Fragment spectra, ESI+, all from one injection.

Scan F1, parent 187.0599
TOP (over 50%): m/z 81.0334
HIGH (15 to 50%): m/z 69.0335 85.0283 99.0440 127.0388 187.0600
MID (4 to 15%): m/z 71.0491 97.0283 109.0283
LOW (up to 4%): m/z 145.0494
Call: Composition C8H11O5+; not identified further. (p = 1.00). Observed at 8.2 min.
Candidates for C8H12O6 [M+H-H2O]+, with the chance of each: CC(=O)OC1C(O)C2COC(O2)C1O 24% | CC(=O)OC1C2OCC(O2)C(O)C1O 23% | none of these 53%
Peak assignments: 187.0600 C8H11O5+ precursor | 127.0388 C6H7O3+ | 109.0283 C6H5O2+ | 99.0440 C5H7O2+ | 97.0283 C5H5O2+ | 85.0283 C4H5O2+ | 81.0334 C5H5O+ | 71.0491 C4H7O+ | 69.0335 C4H5O+

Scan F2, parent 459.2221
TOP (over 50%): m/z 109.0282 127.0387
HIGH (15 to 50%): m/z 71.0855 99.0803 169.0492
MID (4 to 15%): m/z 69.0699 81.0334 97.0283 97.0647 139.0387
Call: Composition C22H35O10+; not identified further. (p = 0.98). Observed at 7.8 min.
Peak assignments: 169.0492 C8H9O4+ | 139.0387 C7H7O3+ | 127.0387 C6H7O3+ | 109.0282 C6H5O2+ | 99.0803 C6H11O+ | 97.0647 C6H9O+ | 97.0283 C5H5O2+ | 81.0334 C5H5O+ | 71.0855 C5H11+ | 69.0699 C5H9+

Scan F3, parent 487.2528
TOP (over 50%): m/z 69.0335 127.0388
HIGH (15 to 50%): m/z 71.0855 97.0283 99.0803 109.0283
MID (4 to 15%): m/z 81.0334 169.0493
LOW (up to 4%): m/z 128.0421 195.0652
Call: Composition C24H39O10+; not identified further. Likely class: Saccharolipids. (p = 0.99). Observed at 8.4 min.
Peak assignments: 169.0493 C8H9O4+ | 127.0388 C6H7O3+ | 109.0283 C6H5O2+ | 99.0803 C6H11O+ | 97.0283 C5H5O2+ | 81.0334 C5H5O+ | 71.0855 C5H11+ | 69.0335 C4H5O+

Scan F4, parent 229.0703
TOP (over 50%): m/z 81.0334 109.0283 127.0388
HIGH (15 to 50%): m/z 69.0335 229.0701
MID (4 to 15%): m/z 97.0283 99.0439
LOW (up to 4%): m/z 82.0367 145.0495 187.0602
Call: Composition C10H13O6+; not identified further. (p = 1.00). Observed at 8.6 min.
Peak assignments: 229.0701 C10H13O6+ precursor | 127.0388 C6H7O3+ | 109.0283 C6H5O2+ | 99.0439 C5H7O2+ | 97.0283 C5H5O2+ | 81.0334 C5H5O+ | 69.0335 C4H5O+

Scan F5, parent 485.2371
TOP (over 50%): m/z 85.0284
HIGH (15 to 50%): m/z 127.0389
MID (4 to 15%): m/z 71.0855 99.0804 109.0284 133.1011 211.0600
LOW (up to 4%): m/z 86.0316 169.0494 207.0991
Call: Best ion formula, uncertain: C24H37O10+. (p = 0.69). Observed at 8.0 min.
Peak assignments: 211.0600 C10H11O5+ | 133.1011 C10H13+ | 127.0389 C6H7O3+ | 109.0284 C6H5O2+ | 99.0804 C6H11O+ | 85.0284 C4H5O2+ | 71.0855 C5H11+

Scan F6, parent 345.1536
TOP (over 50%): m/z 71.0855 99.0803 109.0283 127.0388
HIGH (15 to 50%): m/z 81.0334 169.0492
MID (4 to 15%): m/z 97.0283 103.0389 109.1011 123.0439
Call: Best ion formula, uncertain: C16H25O8+. (p = 0.88). Observed at 7.5 min.
Peak assignments: 169.0492 C8H9O4+ | 127.0388 C6H7O3+ | 123.0439 C7H7O2+ | 109.1011 C8H13+ | 109.0283 C6H5O2+ | 103.0389 C4H7O3+ | 99.0803 C6H11O+ | 97.0283 C5H5O2+ | 81.0334 C5H5O+ | 71.0855 C5H11+

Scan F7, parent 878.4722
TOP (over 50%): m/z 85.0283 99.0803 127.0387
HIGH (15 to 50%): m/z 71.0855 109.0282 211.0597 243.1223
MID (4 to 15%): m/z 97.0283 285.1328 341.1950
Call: Ion C42H72NO18+, likely [M+NH4]+ of C42H68O18; structure open. Likely class: Saccharolipids. (p = 0.93). Observed at 8.0 min.
Peak assignments: 341.1950 C18H29O6+ | 285.1328 C14H21O6+ | 243.1223 C12H19O5+ | 211.0597 C10H11O5+ | 127.0387 C6H7O3+ | 109.0282 C6H5O2+ | 99.0803 C6H11O+ | 97.0283 C5H5O2+ | 85.0283 C4H5O2+ | 71.0855 C5H11+

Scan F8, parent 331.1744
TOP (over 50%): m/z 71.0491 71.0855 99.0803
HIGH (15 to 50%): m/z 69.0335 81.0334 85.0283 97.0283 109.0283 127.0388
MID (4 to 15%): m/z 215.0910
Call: Composition C16H27O7+; not identified further. (p = 0.99). Observed at 7.2 min.
Peak assignments: 215.0910 C10H15O5+ | 127.0388 C6H7O3+ | 109.0283 C6H5O2+ | 99.0803 C6H11O+ | 97.0283 C5H5O2+ | 85.0283 C4H5O2+ | 81.0334 C5H5O+ | 71.0855 C5H11+ | 71.0491 C4H7O+ | 69.0335 C4H5O+

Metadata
Organism or sample type: Alternaria
Mass spectrometer: Q Exactive
Study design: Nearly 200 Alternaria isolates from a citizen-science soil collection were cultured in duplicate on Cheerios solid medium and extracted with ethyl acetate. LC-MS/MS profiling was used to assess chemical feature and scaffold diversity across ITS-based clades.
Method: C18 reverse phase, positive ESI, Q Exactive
Material: fungal culture extract
Time: 3 weeks
Extract: ethyl acetate
Dataset: Chemical and Genetic Fungal Diversity
Tags: LCMS, ALTERNARIA
